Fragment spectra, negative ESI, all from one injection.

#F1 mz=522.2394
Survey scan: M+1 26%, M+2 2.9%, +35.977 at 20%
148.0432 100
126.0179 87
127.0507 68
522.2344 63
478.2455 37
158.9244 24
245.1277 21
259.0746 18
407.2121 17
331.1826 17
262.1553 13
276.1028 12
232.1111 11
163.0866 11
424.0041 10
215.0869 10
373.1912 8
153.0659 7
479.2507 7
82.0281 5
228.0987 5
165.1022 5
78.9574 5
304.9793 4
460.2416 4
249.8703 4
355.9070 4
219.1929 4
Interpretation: Ion C24H36N5O6S-, likely [M-H]- of C24H37N5O6S; structure open. Elutes at 7.7 min. Collision energy 30.
Possible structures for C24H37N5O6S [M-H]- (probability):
CSCCC(NC(=O)C(CCC(N)=O)NC(=O)C(NC(=O)C(N)Cc1ccccc1)C(C)C)C(=O)O (in silico), p=0.19
none of these, p=0.81
Fragment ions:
126.0179 = C5H4NO3-
127.0507 = C5H7N2O2-
148.0432 = C5H10NO2S-
153.0659 = C7H9N2O2-
163.0866 = C9H11N2O-
165.1022 = C9H13N2O-
245.1277 = C14H17N2O2-
262.1553 = C16H22O3-•
276.1028 = C13H16N4OS-•
331.1826 = C19H27N2OS-
407.2121 = C23H29N5S-•
460.2416 = C24H34N3O6- (H2N2S lost)
478.2455 = C23H36N5O4S- (CO2 lost)
522.2344 = precursor

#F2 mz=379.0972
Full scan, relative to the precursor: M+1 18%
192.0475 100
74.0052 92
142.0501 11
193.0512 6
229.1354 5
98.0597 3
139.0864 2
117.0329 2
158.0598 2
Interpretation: Ion C17H19N2O6S-, likely [M-H]- of C17H20N2O6S; structure open. Elutes at 9.2 min. Collision energy 30.
Possible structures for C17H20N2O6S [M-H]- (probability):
CC1(C)SC(C(NC(=O)Cc2ccccc2)C(=O)O)N(C=O)C1C(=O)O, p=0.17
CC1(C)SC2C(NC(=O)C(C(=O)O)c3ccccc3)C(O)N2C1C(=O)O, p=0.12
CC1(C)SC(C(C=O)NC(=O)C(C(=O)O)c2ccccc2)NC1C(=O)O, p=0.05
CC1(NC(=O)Cc2ccccc2)SC(C)(C)C(C(=O)O)(C(=O)O)N1C=O, p=0.05
none of these, p=0.61
Fragment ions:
142.0501 = C6H8NO3-
192.0475 = C10H10NOS-

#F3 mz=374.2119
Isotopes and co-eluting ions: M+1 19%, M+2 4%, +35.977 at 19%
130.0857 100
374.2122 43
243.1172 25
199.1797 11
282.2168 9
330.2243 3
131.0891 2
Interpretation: Ion formula C17H32N3O4S-; adduct and structure open. Likely class: Carboxylic acids and derivatives. Elutes at 8.9 min. Collision energy 30.
Fragment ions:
130.0857 = C6H12NO2-
199.1797 = C11H23N2O-
282.2168 = C15H28N3O2- (C2H4O2S lost)
374.2122 = precursor

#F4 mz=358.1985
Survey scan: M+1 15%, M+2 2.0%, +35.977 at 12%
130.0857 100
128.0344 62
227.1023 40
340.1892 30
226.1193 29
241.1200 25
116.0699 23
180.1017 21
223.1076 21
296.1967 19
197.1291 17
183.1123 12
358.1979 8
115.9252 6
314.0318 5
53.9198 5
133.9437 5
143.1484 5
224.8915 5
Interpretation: Ion C16H28N3O6-, likely [M-H]- of C16H29N3O6; structure open. Elutes at 7.5 min. Collision energy 30.
Fragment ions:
116.0699 = C5H10NO2-
128.0344 = C5H6NO3-
130.0857 = C6H12NO2-
180.1017 = C10H14NO2-
183.1123 = C9H15N2O2-
223.1076 = C11H15N2O3-
226.1193 = C12H18O4-•
227.1023 = C10H15N2O4-
241.1200 = C14H15N3O-•
296.1967 = C15H26N3O3- (CH2O3 lost)
358.1979 = precursor

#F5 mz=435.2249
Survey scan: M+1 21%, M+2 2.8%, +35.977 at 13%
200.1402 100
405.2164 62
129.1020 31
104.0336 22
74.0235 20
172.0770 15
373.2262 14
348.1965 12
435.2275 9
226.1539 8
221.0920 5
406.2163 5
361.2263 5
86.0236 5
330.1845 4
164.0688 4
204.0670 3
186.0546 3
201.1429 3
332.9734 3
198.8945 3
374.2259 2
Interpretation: Ion C21H31N4O6-, likely [M-H]- of C21H32N4O6; structure open. Elutes at 7.5 min. Collision energy 30.
Fragment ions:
74.0235 = C2H4NO2-
86.0236 = C3H4NO2-
104.0336 = C3H6NO3-
129.1020 = C6H13N2O-
221.0920 = C11H13N2O3-
226.1539 = C11H20N3O2-

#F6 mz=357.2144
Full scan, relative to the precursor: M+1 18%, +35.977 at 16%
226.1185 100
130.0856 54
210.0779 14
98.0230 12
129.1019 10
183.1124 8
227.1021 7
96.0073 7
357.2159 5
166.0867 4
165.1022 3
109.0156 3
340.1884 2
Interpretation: Ion formula C16H29N4O5-; adduct and structure open. Elutes at 8.5 min. Collision energy 30.
Fragment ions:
129.1019 = C6H13N2O-
130.0856 = C6H12NO2-
183.1124 = C9H15N2O2-
210.0779 = C13H10N2O-•
226.1185 = C10H16N3O3-
227.1021 = C10H15N2O4-

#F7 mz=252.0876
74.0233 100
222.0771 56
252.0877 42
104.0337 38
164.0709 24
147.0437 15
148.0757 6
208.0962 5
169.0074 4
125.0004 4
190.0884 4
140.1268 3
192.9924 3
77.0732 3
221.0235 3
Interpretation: Ion C12H14NO5-, likely [M-H]- of C12H15NO5; structure open. Likely class: Carboxylic acids and derivatives. Elutes at 7.2 min. Collision energy 30.
Possible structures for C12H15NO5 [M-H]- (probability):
O=C(NC(Cc1ccccc1)C(=O)O)C(O)CO (in silico), p=0.20
COc1ccc(CC(=O)NC(CO)C(=O)O)cc1, p=0.03
none of these, p=0.77
Fragment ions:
74.0233 = C2H4NO2-
104.0337 = C3H6NO3-
147.0437 = C9H7O2-
148.0757 = C9H10NO-
164.0709 = C9H10NO2- (C3H4O3 lost)
208.0962 = C11H14NO3- (CO2 lost)
252.0877 = precursor

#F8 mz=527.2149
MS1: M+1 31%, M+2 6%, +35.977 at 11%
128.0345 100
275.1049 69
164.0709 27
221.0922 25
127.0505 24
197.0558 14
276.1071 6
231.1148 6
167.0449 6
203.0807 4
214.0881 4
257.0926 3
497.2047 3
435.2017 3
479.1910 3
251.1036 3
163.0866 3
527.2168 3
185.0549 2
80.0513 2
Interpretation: Ion C26H31N4O8-, likely [M-H]- of C26H32N4O8; structure open. Elutes at 8.2 min. Collision energy 30.
Possible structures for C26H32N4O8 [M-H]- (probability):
NC(Cc1ccccc1)C(=O)NC(CO)C(=O)NC(CCC(=O)O)C(=O)NC(Cc1ccccc1)C(=O)O (in silico), p=0.14
none of these, p=0.86
Fragment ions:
127.0505 = C5H7N2O2-
128.0345 = C5H6NO3-
164.0709 = C9H10NO2-
167.0449 = C7H7N2O3-
197.0558 = C8H9N2O4-
221.0922 = C11H13N2O3-
275.1049 = C19H15O2-

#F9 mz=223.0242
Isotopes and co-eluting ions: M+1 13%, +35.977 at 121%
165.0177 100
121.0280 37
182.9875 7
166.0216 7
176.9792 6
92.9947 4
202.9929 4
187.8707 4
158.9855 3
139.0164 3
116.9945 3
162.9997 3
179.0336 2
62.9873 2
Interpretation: Ion C10H7O6-, likely [M-H]- of C10H8O6; structure open. Elutes at 8.3 min. Collision energy 30.
Possible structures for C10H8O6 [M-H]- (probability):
4-(carboxymethoxycarbonyl)benzoic acid, O=C(O)COC(=O)c1ccc(C(=O)O)cc1 (in silico), p=0.08
O=C1OCC(O)(O)OC(=O)c2ccc1cc2, p=0.08
3-(carboxymethoxycarbonyl)benzoic acid, O=C(O)COC(=O)c1cccc(C(=O)O)c1, p=0.08
O=C1OC(O)C(O)OC(=O)c2ccc1cc2, p=0.05
none of these, p=0.71
Fragment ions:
121.0280 = C7H5O2-
165.0177 = C8H5O4- (C2H2O2 lost)

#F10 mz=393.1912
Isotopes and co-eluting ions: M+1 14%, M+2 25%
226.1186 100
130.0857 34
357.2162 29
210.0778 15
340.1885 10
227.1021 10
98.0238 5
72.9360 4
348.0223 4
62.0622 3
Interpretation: Ion C16H30ClN4O5-, likely [M+Cl]- of C16H30N4O5; structure open. Another ion of the same compound would help confirm this. Elutes at 8.5 min. Collision energy 30.
Fragment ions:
98.0238 = C4H4NO2-
130.0857 = C6H12NO2-
210.0778 = C10H13ClN3-
226.1186 = C10H16N3O3-
227.1021 = C10H15N2O4-

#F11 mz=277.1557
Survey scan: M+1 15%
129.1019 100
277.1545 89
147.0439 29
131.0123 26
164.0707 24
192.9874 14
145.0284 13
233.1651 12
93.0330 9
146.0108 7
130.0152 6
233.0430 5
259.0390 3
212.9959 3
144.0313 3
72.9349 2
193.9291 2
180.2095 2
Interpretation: Ion formula C15H21N2O3-; adduct and structure open. Likely class: Carboxylic acids and derivatives. Elutes at 7.5 min. Collision energy 30.
Fragment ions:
93.0330 = C6H5O-
129.1019 = C6H13N2O-
145.0284 = C9H5O2-
147.0439 = C9H7O2-
164.0707 = C9H10NO2-
277.1545 = precursor

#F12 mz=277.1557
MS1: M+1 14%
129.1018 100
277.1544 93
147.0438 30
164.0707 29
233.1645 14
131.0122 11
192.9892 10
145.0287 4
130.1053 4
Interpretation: Ion formula C15H21N2O3-; adduct and structure open. Elutes at 8.0 min. Collision energy 30.
Fragment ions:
129.1018 = C6H13N2O-
147.0438 = C9H7O2-
164.0707 = C9H10NO2-
233.1645 = C14H21N2O- (CO2 lost)
277.1544 = precursor

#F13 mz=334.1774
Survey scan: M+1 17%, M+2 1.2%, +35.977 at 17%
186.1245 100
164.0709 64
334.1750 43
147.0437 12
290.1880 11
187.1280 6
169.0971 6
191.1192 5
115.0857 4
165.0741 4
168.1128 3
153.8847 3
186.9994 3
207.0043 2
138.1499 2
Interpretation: Ion C17H24N3O4-, likely [M-H]- of C17H25N3O4; structure open. Elutes at 7.6 min. Collision energy 30.
Possible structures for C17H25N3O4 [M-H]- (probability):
Gly-Leu-Phe, CC(C)CC(NC(=O)CN)C(=O)NC(Cc1ccccc1)C(=O)O, p=0.07
Gly-Ile-Phe, CCC(C)C(NC(=O)CN)C(=O)NC(Cc1ccccc1)C(=O)O, p=0.04
none of these, p=0.89
Fragment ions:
147.0437 = C9H7O2-
164.0709 = C9H10NO2-
169.0971 = C8H13N2O2-
334.1750 = precursor

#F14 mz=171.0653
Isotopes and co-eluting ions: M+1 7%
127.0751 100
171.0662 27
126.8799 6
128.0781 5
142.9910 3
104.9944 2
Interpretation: Ion C8H11O4-, likely [M-H]- of C8H12O4; structure open. Elutes at 8.6 min. Collision energy 30.
Fragment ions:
127.0751 = C7H11O2- (CO2 lost)
171.0662 = precursor

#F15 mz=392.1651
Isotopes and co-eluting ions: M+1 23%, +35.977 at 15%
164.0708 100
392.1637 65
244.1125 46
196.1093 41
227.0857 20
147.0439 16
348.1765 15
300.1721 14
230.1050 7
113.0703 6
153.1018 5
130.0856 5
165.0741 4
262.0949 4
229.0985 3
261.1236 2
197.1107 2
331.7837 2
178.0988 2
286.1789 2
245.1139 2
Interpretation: Ion formula C19H26N3O4S-; adduct and structure open. Elutes at 8.0 min. Collision energy 30.
Fragment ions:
113.0703 = C5H9N2O-
130.0856 = C6H12NO2-
147.0439 = C9H7O2-
153.1018 = C8H13N2O-
164.0708 = C9H10NO2-
196.1093 = C11H16O3-•
227.0857 = C18H11-
392.1637 = precursor

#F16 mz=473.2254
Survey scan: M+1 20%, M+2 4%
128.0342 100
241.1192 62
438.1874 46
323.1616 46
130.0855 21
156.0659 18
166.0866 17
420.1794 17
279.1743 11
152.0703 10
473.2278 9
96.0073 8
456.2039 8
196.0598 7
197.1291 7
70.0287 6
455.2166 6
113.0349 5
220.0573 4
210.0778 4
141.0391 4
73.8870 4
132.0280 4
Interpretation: Ion C20H33N4O9-, likely [M-H]- of C20H34N4O9; structure open. Elutes at 8.2 min. Collision energy 30.
Fragment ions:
70.0287 = C3H4NO-
113.0349 = C4H5N2O2-
128.0342 = C5H6NO3-
130.0855 = C6H12NO2-
141.0391 = C3H9O6-
152.0703 = C8H10NO2-
156.0659 = C7H10NO3-
166.0866 = C9H12NO2-
196.0598 = C9H10NO4-
241.1192 = C14H15N3O-•
323.1616 = C19H21N3O2-•

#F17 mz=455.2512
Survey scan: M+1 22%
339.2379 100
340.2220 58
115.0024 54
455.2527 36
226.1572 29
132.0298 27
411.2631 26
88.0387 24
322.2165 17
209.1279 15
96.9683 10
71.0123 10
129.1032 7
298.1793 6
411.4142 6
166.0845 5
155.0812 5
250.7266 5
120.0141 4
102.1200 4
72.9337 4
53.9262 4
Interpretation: Ion C21H35N4O7-, likely [M-H]- of C21H36N4O7; structure open. Elutes at 7.1 min. Collision energy 30.
Fragment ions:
115.0024 = C4H3O4-
129.1032 = C6H13N2O-
132.0298 = C4H6NO4-
155.0812 = C7H11N2O2-
209.1279 = C11H17N2O2-
298.1793 = C19H24NO2-
339.2379 = C17H31N4O3-
340.2220 = C17H30N3O4-
455.2527 = precursor

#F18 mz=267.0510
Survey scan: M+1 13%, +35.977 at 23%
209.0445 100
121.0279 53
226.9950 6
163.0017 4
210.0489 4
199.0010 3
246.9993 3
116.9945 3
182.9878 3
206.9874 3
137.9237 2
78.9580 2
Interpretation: Ion C12H11O7-, likely [M-H]- of C12H12O7; structure open. Likely class: Benzene and substituted derivatives. Elutes at 8.7 min. Collision energy 30.
Possible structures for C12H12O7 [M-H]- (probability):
O=C(O)COC(=O)c1ccc(C(=O)OCCO)cc1 (in silico), p=0.14
none of these, p=0.86
Fragment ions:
121.0279 = C7H5O2-
209.0445 = C10H9O5- (C2H2O2 lost)

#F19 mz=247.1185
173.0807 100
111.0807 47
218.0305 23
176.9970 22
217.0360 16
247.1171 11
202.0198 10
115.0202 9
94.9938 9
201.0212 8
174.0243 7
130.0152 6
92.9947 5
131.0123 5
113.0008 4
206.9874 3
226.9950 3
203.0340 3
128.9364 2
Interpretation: Ion formula C11H19O6-; adduct and structure open. Likely class: Hydroxy acids and derivatives. Elutes at 8.2 min. Collision energy 30.
Fragment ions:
111.0807 = C7H11O-
173.0807 = C8H13O4- (C3H6O2 lost)
247.1171 = precursor

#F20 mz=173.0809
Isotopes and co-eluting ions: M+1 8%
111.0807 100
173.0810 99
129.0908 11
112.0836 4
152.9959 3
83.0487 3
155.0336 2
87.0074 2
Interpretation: Ion C8H13O4-, likely [M-H]- of C8H14O4; structure open. Elutes at 8.5 min. Collision energy 30.
Possible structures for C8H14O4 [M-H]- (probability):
Suberic acid, O=C(O)CCCCCCC(=O)O, p=0.23
none of these, p=0.77
Fragment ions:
111.0807 = C7H11O- (CH2O3 lost)
129.0908 = C7H13O2- (CO2 lost)
173.0810 = precursor

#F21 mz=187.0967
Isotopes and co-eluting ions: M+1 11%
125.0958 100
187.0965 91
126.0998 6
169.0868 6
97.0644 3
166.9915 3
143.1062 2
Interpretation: Ion C9H15O4-, likely [M-H]- of C9H16O4; structure open. Elutes at 10.0 min. Collision energy 30.
Possible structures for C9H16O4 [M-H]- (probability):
Azelaic acid, O=C(O)CCCCCCCC(=O)O, p=0.32
Aspinonene, CC(O)C=CC(O)(CO)C1OC1C, p=0.03
none of these, p=0.65
Fragment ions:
125.0958 = C8H13O- (CH2O3 lost)
187.0965 = precursor

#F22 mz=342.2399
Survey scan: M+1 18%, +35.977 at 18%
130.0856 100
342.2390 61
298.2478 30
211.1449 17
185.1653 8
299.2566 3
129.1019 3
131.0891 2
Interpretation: Ion C17H32N3O4-, likely [M-H]- of C17H33N3O4; structure open. Elutes at 9.1 min. Collision energy 30.
Fragment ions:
130.0856 = C6H12NO2-
185.1653 = C10H21N2O-
298.2478 = C16H32N3O2- (CO2 lost)
342.2390 = precursor

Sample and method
Organism: Homo sapiens
MS platform: Agilent 6545 QTOF
Study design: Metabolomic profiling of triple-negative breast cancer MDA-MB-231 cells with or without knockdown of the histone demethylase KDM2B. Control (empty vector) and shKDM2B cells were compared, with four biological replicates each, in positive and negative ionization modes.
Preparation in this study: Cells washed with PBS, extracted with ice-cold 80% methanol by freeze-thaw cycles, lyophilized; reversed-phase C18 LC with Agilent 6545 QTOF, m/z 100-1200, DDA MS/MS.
Sample: extract: 80% methanol; material: breast cancer cells; strain: MDA-MB-231; genotype: KDM2B knockdown (shKDM2B)
Title: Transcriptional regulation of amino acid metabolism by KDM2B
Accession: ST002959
